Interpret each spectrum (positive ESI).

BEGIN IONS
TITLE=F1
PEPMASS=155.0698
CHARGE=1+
77.0369 14
79.0542 219 C6H7+ (C2H4O3 lost)
80.0612 12
81.0700 233 C6H9+ (C2H2O3 lost)
82.0744 22
83.0128 85 C4H3O2+ (C4H8O lost)
84.0152 12
91.0527 18
99.0804 42 C6H11O+ (C2O2 lost)
101.0225 17 C4H5O3+ (C4H6 lost)
105.0451 40
109.0641 219 C7H9O+ (CH2O2 lost)
110.0697 15
112.0499 19
125.0578 16
127.0758 42 C7H11O2+ (CO lost)
153.0494 12
155.0697 999 C8H11O3+ (precursor)
END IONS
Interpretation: C8H11O3+; most likely C8H10O3 as [M+H]+. No structure assigned. Class: Pyrans. Eluted at 2.6 min.
Candidates for C8H10O3 [M+H]+, with the chance of each: 30% 4-hydroxy-3,5,6-trimethyl-2H-pyran-2-one, Cc1oc(=O)c(C)c(O)c1C; 6% 3-hydroxy-2,5,6-trimethylpyran-4-one, Cc1oc(C)c(O)c(=O)c1C; 4% Marilactone, CCc1cc(O)c(C)c(=O)o1; 60% not listed

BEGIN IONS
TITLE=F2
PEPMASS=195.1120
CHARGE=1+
80.0508 49
105.0695 23
107.0597 92 C6H7N2+ (C4H8O2 lost)
121.0751 137 C7H9N2+ (C3H6O2 lost)
122.0841 217 C7H10N2+•
123.0902 291
124.0911 30
133.0766 25
134.0809 26
135.0905 134 C8H11N2+ (C2H4O2 lost)
136.0983 97
139.0858 37
149.1065 999 C9H13N2+ (CH2O2 lost)
150.1090 107
177.1026 38
195.1119 33 C10H15N2O2+ (precursor)
END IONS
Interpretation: C10H15N2O2+; most likely C10H14N2O2 as [M+H]+. No structure assigned. Class: Diazines. Eluted at 2.6 min.
Candidates for C10H14N2O2 [M+H]+, with the chance of each: 10% 4-(5,6-dimethylpyrazin-2-yl)butanoic acid, Cc1ncc(CCCC(=O)O)nc1C; 7% Cc1cnc(C)c(CCCC(=O)O)n1 (in silico); 4% Cc1cnc(CCCC(=O)O)c(C)n1 (in silico); 79% not listed

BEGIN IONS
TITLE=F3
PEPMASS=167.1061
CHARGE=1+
79.0558 143
91.0545 173 C7H7+ (C3H8O2 lost)
103.0537 76 C8H7+ (C2H8O2 lost)
105.0450 112
105.0685 167
106.0784 115
107.0478 91
109.0644 172 C7H9O+ (C3H6O lost)
110.0670 102
121.1001 88 C9H13+ (CH2O2 lost)
122.0729 102 C8H10O+•
123.0784 138
137.0593 999 C8H9O2+ (C2H6 lost)
149.0954 565 C10H13O+ (H2O lost)
151.0724 186
152.0829 848 C9H12O2+•
153.0860 107
165.0907 98
END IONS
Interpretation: C10H15O2+; most likely C10H14O2 as [M+H]+. No structure assigned. Eluted at 2.7 min.
Candidates for C10H14O2 [M+H]+, with the chance of each: 13% Camphorquinone, CC12CCC(C(=O)C1=O)C2(C)C; 4% 6-Oxocamphor, CC12C(=O)CC(CC1=O)C2(C)C; 83% not listed

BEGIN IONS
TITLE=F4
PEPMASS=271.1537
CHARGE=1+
93.0684 241
109.0648 512 C7H9O+
111.0427 253
121.0644 417 C8H9O+
123.0793 852 C8H11O+
125.0584 350
135.0443 380 C8H7O2+
137.0590 999 C8H9O2+
139.0757 328 C8H11O2+
147.0812 457
149.0593 451 C9H9O2+
149.0947 314
153.0539 241 C8H9O3+
155.0696 473 C8H11O3+
167.0697 704 C9H11O3+
191.1052 544 C12H15O2+ (C2H8O3 lost)
211.0948 375 C11H15O4+ (C3H8O lost)
235.1331 436 C14H19O3+ (2 H2O lost)
END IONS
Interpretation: C14H23O5+; most likely C14H22O5 as [M+H]+. No structure assigned. Eluted at 2.7 min.

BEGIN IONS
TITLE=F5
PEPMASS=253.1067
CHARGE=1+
83.0126 274 C4H3O2+
97.0645 136 C6H9O+
99.0435 138 C5H7O2+
119.0849 105 C9H11+
125.0226 698 C6H5O3+
125.0592 605 C7H9O2+
137.0592 183 C8H9O2+
153.0542 385 C8H9O3+
154.0630 106
155.0696 999 C8H11O3+ (C5H6O2 lost)
156.0717 109
163.0750 906 C10H11O2+ (C3H6O3 lost)
165.0901 118 C10H13O2+ (C3H4O3 lost)
171.0912 382
181.0489 137 C9H9O4+ (C4H8O lost)
206.1536 118
207.1011 180 C12H15O3+ (CH2O2 lost)
211.0957 474 C11H15O4+ (C2H2O lost)
END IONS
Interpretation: C13H17O5+; most likely C13H16O5 as [M+H]+. No structure assigned. Class: Pyrans. Eluted at 2.9 min.

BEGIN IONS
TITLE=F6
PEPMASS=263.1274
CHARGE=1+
91.0539 470 C7H7+
105.0696 259 C8H9+
107.0851 494 C8H11+
117.0689 205 C9H9+
119.0845 380 C9H11+
121.0646 278 C8H9O+
128.0609 213 C10H8+•
129.0694 356 C10H9+
135.0796 539 C9H11O+
145.0644 195 C10H9O+
147.0800 999 C10H11O+
149.0949 295 C10H13O+
175.0744 926 C11H11O2+ (C4H8O2 lost)
177.0906 571 C11H13O2+ (C4H6O2 lost)
193.0851 307 C11H13O3+ (C4H6O lost)
203.0698 651 C12H11O3+ (C3H8O lost)
221.0802 698 C12H13O4+ (C3H6 lost)
244.1343 198
END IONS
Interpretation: Composition C15H19O4+; not identified further. Eluted at 3.0 min.

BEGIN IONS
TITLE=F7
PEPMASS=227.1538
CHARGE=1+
130.0652 254 C9H8N+ (C6H11N lost)
143.0721 101 C10H9N+•
144.0798 452 C10H10N+ (C5H9N lost)
154.0643 999 C11H8N+ (C4H11N lost)
155.0688 336
156.0710 148
158.0834 110 C10H10N2+•
163.1124 85
167.0724 481 C12H9N+•
168.0800 454 C12H10N+ (C3H9N lost)
169.0854 131
171.0914 732 C11H11N2+ (C4H8 lost)
180.0802 301
181.0872 360 C13H11N+•
182.0954 217 C13H12N+ (C2H7N lost)
194.0951 267
195.1038 464 C14H13N+•
210.1274 425 C15H16N+ (NH3 lost)
END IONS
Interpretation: Composition C15H19N2+; not identified further. Eluted at 3.0 min.

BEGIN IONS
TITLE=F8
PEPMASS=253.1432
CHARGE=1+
91.0540 132 C7H7+
95.0489 100 C6H7O+
105.0691 176 C8H9+
109.0643 337 C7H9O+
119.0854 117 C9H11+
121.0640 160 C8H9O+
123.0800 156 C8H11O+
128.0613 83
131.0842 83 C10H11+
133.0643 198 C9H9O+
135.0435 999 C8H7O2+
147.0797 252 C10H11O+
149.0948 178 C10H13O+
151.0746 421 C9H11O2+
165.0902 257 C10H13O2+ (C4H8O2 lost)
175.0747 218 C11H11O2+ (C3H10O2 lost)
193.0850 118 C11H13O3+ (C3H8O lost)
199.0747 103
END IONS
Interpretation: Composition C14H21O4+; not identified further. Eluted at 3.1 min.

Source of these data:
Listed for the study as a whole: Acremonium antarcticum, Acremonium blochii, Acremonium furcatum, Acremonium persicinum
Mass spectrometer: impact HD
Preparation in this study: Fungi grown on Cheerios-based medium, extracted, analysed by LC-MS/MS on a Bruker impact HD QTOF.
This injection: medium: Cheerios-based medium; method: LC-MS/MS, Bruker impact HD
Study: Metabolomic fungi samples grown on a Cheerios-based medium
Tags: Metabolomic, fungi, Microbes, Cheerios
Accession: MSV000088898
